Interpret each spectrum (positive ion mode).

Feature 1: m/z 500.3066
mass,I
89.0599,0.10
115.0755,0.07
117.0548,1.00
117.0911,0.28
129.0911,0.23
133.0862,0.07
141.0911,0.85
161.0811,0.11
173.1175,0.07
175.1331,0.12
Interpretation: C22H46NO11+; most likely C22H42O11 as [M+NH4]+. No structure assigned. Class: Carboxylic acids and derivatives. RT = 463 s.
Assigned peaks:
  175.1331 = C9H19O3+
  173.1175 = C9H17O3+
  161.0811 = C7H13O4+
  141.0911 = C8H13O2+
  133.0862 = C6H13O3+
  129.0911 = C7H13O2+
  117.0911 = C6H13O2+
  117.0548 = C5H9O3+
  115.0755 = C6H11O2+
  89.0599 = C4H9O2+

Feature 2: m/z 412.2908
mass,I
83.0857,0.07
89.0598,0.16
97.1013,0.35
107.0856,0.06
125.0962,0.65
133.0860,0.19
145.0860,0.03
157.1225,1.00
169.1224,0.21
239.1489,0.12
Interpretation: C19H42NO8+; most likely C19H38O8 as [M+NH4]+. No structure assigned. Class: Fatty Acyls. RT = 462 s.
Assigned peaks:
  239.1489 = C10H23O6+
  169.1224 = C10H17O2+
  157.1225 = C9H17O2+
  133.0860 = C6H13O3+
  125.0962 = C8H13O+
  107.0856 = C8H11+
  97.1013 = C7H13+
  89.0598 = C4H9O2+
  83.0857 = C6H11+

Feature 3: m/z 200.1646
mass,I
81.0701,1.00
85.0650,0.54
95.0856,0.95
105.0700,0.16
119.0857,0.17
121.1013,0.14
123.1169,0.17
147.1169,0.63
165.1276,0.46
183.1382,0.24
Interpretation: Ion formula C11H22NO2+; adduct and structure open. RT = 452 s.
Assigned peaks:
  183.1382 = C11H19O2+ (loss of NH3)
  165.1276 = C11H17O+ (loss of H2O + NH3)
  147.1169 = C11H15+ (loss of 2 H2O + NH3)
  123.1169 = C9H15+ (loss of C2H7NO2)
  121.1013 = C9H13+ (loss of C2H9NO2)
  119.0857 = C9H11+ (loss of C2H11NO2)
  105.0700 = C8H9+ (loss of C3H13NO2)
  95.0856 = C7H11+
  85.0650 = C5H9O+
  81.0701 = C6H9+

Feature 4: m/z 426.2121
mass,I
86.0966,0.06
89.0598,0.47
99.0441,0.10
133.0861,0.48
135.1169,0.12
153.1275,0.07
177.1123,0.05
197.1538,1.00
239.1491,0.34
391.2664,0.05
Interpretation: C21H32NO8+; most likely C21H28O8 as [M+NH4]+. No structure assigned. RT = 457 s.
Assigned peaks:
  239.1491 = C10H23O6+
  197.1538 = C12H21O2+
  177.1123 = C8H17O4+
  153.1275 = C10H17O+
  135.1169 = C10H15+
  133.0861 = C6H13O3+
  99.0441 = C5H7O2+
  89.0598 = C4H9O2+

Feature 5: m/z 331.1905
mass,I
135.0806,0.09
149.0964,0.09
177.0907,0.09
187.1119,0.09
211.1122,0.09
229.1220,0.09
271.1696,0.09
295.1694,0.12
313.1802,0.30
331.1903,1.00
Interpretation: Ion formula C20H27O4+; adduct and structure open. RT = 456 s.
Assigned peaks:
  331.1903 = C20H27O4+ (precursor)
  313.1802 = C20H25O3+ (loss of H2O)
  295.1694 = C20H23O2+ (loss of 2 H2O)
  271.1696 = C18H23O2+ (loss of C2H4O2)
  229.1220 = C15H17O2+
  211.1122 = C15H15O+
  187.1119 = C13H15O+
  177.0907 = C11H13O2+
  149.0964 = C10H13O+
  135.0806 = C9H11O+

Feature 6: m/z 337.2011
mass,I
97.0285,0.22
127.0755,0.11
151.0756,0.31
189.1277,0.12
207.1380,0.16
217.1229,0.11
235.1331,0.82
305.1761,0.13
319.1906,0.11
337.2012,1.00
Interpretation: Ion formula C19H29O5+; adduct and structure open. RT = 460 s.
Assigned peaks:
  337.2012 = C19H29O5+ (precursor)
  319.1906 = C19H27O4+ (loss of H2O)
  235.1331 = C14H19O3+
  217.1229 = C14H17O2+
  207.1380 = C13H19O2+
  189.1277 = C13H17O+
  151.0756 = C9H11O2+
  127.0755 = C7H11O2+
  97.0285 = C5H5O2+

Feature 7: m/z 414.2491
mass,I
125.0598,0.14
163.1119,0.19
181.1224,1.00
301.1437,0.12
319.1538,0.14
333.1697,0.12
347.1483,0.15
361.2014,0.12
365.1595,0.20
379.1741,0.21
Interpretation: C21H36NO7+; most likely C21H32O7 as [M+NH4]+. No structure assigned. RT = 463 s.
Assigned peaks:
  361.2014 = C21H29O5+ (loss of 2 H2O + NH3)
  333.1697 = C19H25O5+ (loss of C2H11NO2)
  319.1538 = C18H23O5+ (loss of C3H13NO2)
  301.1437 = C18H21O4+
  181.1224 = C11H17O2+
  163.1119 = C11H15O+
  125.0598 = C7H9O2+

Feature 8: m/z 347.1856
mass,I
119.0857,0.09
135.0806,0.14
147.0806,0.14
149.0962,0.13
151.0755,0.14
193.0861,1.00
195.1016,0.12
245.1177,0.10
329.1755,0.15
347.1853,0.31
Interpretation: Ion formula C20H27O5+; adduct and structure open. RT = 463 s.
Assigned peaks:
  347.1853 = C20H27O5+ (precursor)
  329.1755 = C20H25O4+ (loss of H2O)
  245.1177 = C15H17O3+
  195.1016 = C11H15O3+
  193.0861 = C11H13O3+
  151.0755 = C9H11O2+
  149.0962 = C10H13O+
  147.0806 = C10H11O+
  135.0806 = C9H11O+
  119.0857 = C9H11+

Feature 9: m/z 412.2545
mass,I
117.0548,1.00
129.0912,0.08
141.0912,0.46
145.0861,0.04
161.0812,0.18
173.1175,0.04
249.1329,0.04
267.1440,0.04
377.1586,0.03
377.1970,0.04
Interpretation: C18H38NO9+; most likely C18H34O9 as [M+NH4]+. No structure assigned. RT = 456 s.
Assigned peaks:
  249.1329 = C11H21O6+
  161.0812 = C7H13O4+
  141.0912 = C8H13O2+
  129.0912 = C7H13O2+
  117.0548 = C5H9O3+

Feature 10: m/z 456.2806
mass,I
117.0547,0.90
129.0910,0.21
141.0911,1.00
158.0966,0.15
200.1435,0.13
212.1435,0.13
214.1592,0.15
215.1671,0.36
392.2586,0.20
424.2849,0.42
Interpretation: Ion formula C20H42NO10+; adduct and structure open. RT = 461 s.
Assigned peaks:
  215.1671 = C15H21N+•
  214.1592 = C15H20N+
  212.1435 = C15H18N+
  200.1435 = C14H18N+
  158.0966 = C11H12N+
  141.0911 = C8H13O2+
  129.0910 = C7H13O2+
  117.0547 = C5H9O3+

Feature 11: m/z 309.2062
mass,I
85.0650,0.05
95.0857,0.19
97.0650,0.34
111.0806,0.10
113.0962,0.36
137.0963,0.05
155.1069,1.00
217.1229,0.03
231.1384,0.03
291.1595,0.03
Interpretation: Ion formula C18H29O4+; adduct and structure open. Class: Organooxygen compounds. RT = 456 s.
Assigned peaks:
  155.1069 = C9H15O2+
  137.0963 = C9H13O+
  113.0962 = C7H13O+
  111.0806 = C7H11O+
  97.0650 = C6H9O+
  95.0857 = C7H11+
  85.0650 = C5H9O+

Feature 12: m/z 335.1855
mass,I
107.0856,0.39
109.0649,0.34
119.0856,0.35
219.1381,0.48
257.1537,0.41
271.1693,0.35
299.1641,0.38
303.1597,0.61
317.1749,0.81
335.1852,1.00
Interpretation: Ion formula C19H27O5+; adduct and structure open. RT = 461 s.
Assigned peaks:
  335.1852 = C19H27O5+ (precursor)
  317.1749 = C19H25O4+ (loss of H2O)
  303.1597 = C18H23O4+ (loss of CH4O)
  299.1641 = C19H23O3+ (loss of 2 H2O)
  271.1693 = C18H23O2+ (loss of CH2O2 + H2O)
  257.1537 = C17H21O2+ (loss of C2H6O3)
  219.1381 = C14H19O2+
  119.0856 = C9H11+
  109.0649 = C7H9O+
  107.0856 = C8H11+

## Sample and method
Source given for the study: Ocean Environmental Samples
Instrument: Q Exactive
Method: Q Exactive
Project: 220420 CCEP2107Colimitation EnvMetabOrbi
